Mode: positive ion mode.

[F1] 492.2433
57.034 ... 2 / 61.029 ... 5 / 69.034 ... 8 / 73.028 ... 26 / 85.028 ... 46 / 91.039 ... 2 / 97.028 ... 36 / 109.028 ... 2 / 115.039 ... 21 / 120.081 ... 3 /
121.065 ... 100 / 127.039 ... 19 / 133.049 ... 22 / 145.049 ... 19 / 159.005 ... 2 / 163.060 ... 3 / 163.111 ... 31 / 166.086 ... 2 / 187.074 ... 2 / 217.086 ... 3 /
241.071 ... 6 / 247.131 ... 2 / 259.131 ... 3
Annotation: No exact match. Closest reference: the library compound, CC(CCc1ccc(O)cc1)OC1OC(COC2OCC(O)(CO)C2O)C(O)C(O)C1O ([M+NH4]+ 478.2283), shifted by +14.0157 (+CH2). So [M+NH4]+ of C22H34O11. The scaffold is a hypothesis. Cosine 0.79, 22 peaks. tR 5.5 min.

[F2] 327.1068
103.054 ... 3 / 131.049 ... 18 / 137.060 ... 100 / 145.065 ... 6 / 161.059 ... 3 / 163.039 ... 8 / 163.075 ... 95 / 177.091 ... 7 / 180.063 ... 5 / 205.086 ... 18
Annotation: Main product ions: 205.086 C12H13O3+, 163.075 C10H11O2+, 137.060 C8H9O2+. Likely formula C15H18O8 ([M+H]+, ion C15H19O8+). Confidence 0.95. tR 5.5 min.

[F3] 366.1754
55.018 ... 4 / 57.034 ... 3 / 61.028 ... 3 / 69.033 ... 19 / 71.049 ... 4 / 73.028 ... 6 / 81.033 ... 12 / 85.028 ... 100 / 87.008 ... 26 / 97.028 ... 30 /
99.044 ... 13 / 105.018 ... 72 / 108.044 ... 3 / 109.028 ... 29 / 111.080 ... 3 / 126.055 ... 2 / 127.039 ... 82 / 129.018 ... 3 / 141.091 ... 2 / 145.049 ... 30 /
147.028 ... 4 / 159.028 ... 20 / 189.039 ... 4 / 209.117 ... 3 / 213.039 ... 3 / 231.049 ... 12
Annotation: Peaks explained: 145.049 C6H9O4+, 127.039 C6H7O3+, 109.028 C6H5O2+, 105.018 C3H5O4+, 97.028 C5H5O2+, 85.028 C4H5O2+. Likely formula C15H24O9 ([M+NH4]+, ion C15H28NO9+). Confidence 1.00. tR 5.6 min.
Ranked candidates for C15H24O9 [M+NH4]+: CCC=CCCOC1OC(COC(=O)CC(=O)O)C(O)C(O)C1O 43%; other 57%

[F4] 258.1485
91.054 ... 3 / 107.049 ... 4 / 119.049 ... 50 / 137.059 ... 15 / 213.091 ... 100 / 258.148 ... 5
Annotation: Composition C16H20NO2+; not identified further. Confidence 1.00. tR 5.6 min.

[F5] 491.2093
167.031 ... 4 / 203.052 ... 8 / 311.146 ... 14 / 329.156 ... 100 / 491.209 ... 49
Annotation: Fragments: 329.156 C14H26NaO7+, 311.146 C14H24NaO6+, 203.052 C6H12NaO6+. Likely formula C20H36O12 ([M+Na]+, ion C20H36NaO12+). Confidence 0.98. tR 5.6 min.

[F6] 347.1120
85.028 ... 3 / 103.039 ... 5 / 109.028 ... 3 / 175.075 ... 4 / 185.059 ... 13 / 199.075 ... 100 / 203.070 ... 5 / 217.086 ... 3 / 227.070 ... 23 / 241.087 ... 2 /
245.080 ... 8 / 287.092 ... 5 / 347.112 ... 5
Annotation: Fragment formulas: 287.092 C16H15O5+, 245.080 C14H13O4+, 227.070 C14H11O3+, 203.070 C12H11O3+, 199.075 C13H11O2+, 185.059 C12H9O2+. Composition C18H19O7+; not identified further. Confidence 0.99. tR 5.6 min.

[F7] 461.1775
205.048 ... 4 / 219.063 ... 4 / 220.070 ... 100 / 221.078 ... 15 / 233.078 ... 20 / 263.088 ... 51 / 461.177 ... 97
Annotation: Main product ions: 263.088 C12H16NaO5+, 233.078 C11H14NaO4+, 221.078 C10H14NaO4+, 219.063 C10H12NaO4+. Likely formula C22H30O9 ([M+Na]+, ion C22H30NaO9+). Confidence 0.98. tR 5.6 min.
Ranked candidates for C22H30O9 [M+Na]+: COc1cc(C(O)C(CO)Oc2c(OC)cc(C(C)O)cc2OC)cc(OC)c1OC (in silico) 13%; COc1cc(C(Oc2c(OC)cc(C(C)O)cc2OC)C(CO)OC)cc(OC)c1O (in silico) 3%; other 84%

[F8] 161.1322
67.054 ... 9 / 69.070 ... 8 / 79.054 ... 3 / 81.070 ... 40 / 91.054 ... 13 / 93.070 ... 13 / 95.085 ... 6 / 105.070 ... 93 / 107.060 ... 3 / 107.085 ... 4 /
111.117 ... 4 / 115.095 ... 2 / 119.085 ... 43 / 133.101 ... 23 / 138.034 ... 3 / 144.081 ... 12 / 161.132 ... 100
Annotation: Peaks explained: 119.085 C9H11+, 105.070 C8H9+, 81.070 C6H9+. Composition C12H17+; not identified further. Possibly formed in the source. Confidence 0.99. tR 5.7 min.

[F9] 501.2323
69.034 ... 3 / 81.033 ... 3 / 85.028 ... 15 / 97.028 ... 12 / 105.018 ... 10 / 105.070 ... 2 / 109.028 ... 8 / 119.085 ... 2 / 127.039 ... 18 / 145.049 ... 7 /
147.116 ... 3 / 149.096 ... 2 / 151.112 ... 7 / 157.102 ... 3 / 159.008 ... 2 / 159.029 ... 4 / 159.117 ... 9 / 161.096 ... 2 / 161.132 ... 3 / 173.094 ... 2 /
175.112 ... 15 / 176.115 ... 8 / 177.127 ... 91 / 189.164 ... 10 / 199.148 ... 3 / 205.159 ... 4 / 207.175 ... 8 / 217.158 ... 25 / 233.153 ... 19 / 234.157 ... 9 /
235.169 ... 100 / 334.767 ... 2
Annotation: Composition C24H37O11+; not identified further. Confidence 0.97. tR 5.7 min.

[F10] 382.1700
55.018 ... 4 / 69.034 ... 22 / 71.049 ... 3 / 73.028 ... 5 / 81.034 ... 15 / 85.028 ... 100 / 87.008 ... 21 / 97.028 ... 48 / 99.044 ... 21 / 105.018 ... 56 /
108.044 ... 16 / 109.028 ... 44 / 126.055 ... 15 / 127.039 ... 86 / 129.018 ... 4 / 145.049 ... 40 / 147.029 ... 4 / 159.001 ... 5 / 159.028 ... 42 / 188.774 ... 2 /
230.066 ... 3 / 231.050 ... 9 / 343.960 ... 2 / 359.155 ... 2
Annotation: Likely formula C15H24O10 ([M+NH4]+, ion C15H28NO10+). Confidence 0.91. tR 5.7 min.
Ranked candidates for C15H24O10 [M+NH4]+: CCCCCC(=O)OC1OC(COC(=O)CC(=O)O)C(O)C(O)C1O (in silico) 20%; other 80%

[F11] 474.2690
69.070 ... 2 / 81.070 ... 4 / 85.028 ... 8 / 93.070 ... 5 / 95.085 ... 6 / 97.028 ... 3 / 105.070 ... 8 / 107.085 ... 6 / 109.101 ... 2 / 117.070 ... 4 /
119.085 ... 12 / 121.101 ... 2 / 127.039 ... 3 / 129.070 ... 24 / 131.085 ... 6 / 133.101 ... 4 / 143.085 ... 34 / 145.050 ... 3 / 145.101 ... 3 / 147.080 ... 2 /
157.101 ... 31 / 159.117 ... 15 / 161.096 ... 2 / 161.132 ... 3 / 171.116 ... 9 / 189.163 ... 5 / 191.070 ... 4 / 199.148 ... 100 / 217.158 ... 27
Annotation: Fragment formulas: 217.158 C15H21O+, 199.148 C15H19+, 159.117 C12H15+, 157.101 C12H13+, 143.085 C11H11+, 129.070 C10H9+. Likely formula C23H36O9 ([M+NH4]+, ion C23H40NO9+). Class: Prenol lipids. Confidence 0.99. tR 5.7 min.

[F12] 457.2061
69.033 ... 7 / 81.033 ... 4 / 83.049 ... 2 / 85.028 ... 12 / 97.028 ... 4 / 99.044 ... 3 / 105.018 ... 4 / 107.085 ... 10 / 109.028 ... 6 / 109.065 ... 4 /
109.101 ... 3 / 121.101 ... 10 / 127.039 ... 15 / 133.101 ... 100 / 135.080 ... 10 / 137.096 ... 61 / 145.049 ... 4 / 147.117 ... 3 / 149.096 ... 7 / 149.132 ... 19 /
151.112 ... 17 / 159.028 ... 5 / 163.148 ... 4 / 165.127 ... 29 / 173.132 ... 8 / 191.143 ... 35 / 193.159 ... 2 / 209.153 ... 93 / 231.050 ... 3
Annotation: Composition C22H33O10+; not identified further. Class: Fatty Acyls. Confidence 1.00. tR 5.8 min.

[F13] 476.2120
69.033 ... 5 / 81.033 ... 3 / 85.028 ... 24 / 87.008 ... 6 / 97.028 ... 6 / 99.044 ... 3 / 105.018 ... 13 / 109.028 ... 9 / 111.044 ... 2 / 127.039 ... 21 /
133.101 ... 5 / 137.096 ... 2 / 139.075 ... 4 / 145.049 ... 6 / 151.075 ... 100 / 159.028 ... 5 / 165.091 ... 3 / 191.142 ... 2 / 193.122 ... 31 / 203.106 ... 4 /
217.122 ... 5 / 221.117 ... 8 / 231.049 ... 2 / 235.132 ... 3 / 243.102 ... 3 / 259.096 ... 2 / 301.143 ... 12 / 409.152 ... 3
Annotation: Assigned ions: 193.122 C12H17O2+, 151.075 C9H11O2+. Likely formula C21H30O11 ([M+NH4]+, ion C21H34NO11+). Class: Organooxygen compounds. Confidence 1.00. tR 5.8 min.

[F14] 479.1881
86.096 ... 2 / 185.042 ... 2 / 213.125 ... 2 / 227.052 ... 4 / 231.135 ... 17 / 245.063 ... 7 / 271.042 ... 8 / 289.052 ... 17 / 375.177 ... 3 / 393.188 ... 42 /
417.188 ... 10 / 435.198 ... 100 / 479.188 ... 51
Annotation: Main product ions: 435.198 C21H32NaO8+, 393.188 C19H30NaO7+, 231.135 C13H20NaO2+. Likely formula C22H32O10 ([M+Na]+, ion C22H32NaO10+). Confidence 0.97. tR 5.8 min.
Ranked candidates for C22H32O10 [M+Na]+: CC1=CC(=O)CC(C)(C)C1C=CC(C)OC1OC(COC(=O)CC(=O)O)C(O)C(O)C1O (in silico) 16%; other 84%

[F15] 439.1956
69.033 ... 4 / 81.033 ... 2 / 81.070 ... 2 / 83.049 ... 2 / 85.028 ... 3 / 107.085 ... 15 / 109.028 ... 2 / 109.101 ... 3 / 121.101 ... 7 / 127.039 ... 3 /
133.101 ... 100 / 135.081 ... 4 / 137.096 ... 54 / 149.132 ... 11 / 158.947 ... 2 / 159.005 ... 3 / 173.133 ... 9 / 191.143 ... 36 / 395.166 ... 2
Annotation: Main product ions: 191.143 C13H19O+, 137.096 C9H13O+, 133.101 C10H13+. Composition C22H31O9+; not identified further. Confidence 0.94. tR 5.8 min.

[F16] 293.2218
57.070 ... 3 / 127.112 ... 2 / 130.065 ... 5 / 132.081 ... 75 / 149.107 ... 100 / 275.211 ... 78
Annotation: Fragments: 275.211 C17H27N2O+, 149.107 C9H13N2+, 132.081 C9H10N+, 130.065 C9H8N+. Likely formula C17H28N2O2 ([M+H]+, ion C17H29N2O2+). Class: Pyridines and derivatives. Confidence 0.98. tR 5.8 min.
Ranked candidates for C17H28N2O2 [M+H]+: CCCCCCCC(=O)NCCCC(O)c1cccnc1 (in silico) 20%; other 80%

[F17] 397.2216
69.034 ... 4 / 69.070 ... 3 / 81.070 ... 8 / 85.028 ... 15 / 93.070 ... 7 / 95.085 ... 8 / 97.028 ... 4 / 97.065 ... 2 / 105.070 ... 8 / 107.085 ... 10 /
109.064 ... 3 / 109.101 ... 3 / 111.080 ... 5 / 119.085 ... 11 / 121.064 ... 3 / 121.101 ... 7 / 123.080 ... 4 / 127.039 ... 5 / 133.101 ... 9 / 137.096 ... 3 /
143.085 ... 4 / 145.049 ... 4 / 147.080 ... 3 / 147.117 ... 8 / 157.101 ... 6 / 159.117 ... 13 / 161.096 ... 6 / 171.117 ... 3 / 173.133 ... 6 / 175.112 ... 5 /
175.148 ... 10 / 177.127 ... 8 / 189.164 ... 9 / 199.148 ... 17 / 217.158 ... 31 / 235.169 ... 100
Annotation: Likely formula C21H32O7 ([M+H]+, ion C21H33O7+). Confidence 0.98. tR 5.9 min.

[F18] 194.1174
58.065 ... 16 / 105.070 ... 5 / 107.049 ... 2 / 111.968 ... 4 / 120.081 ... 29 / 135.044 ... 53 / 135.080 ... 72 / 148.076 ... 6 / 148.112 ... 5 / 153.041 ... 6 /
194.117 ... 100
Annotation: Peaks explained: 135.080 C9H11O+, 135.044 C8H7O2+. Composition C11H16NO2+; not identified further. Confidence 0.99. tR 5.9 min.

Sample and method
Organism: Nicotiana benthamiana
Acquired on: Q Exactive
This injection: genotype: transient expression of PmSPS1 and KOMT1
Title: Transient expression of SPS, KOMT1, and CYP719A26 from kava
Keywords: PmCYP719A26, kava
Accession: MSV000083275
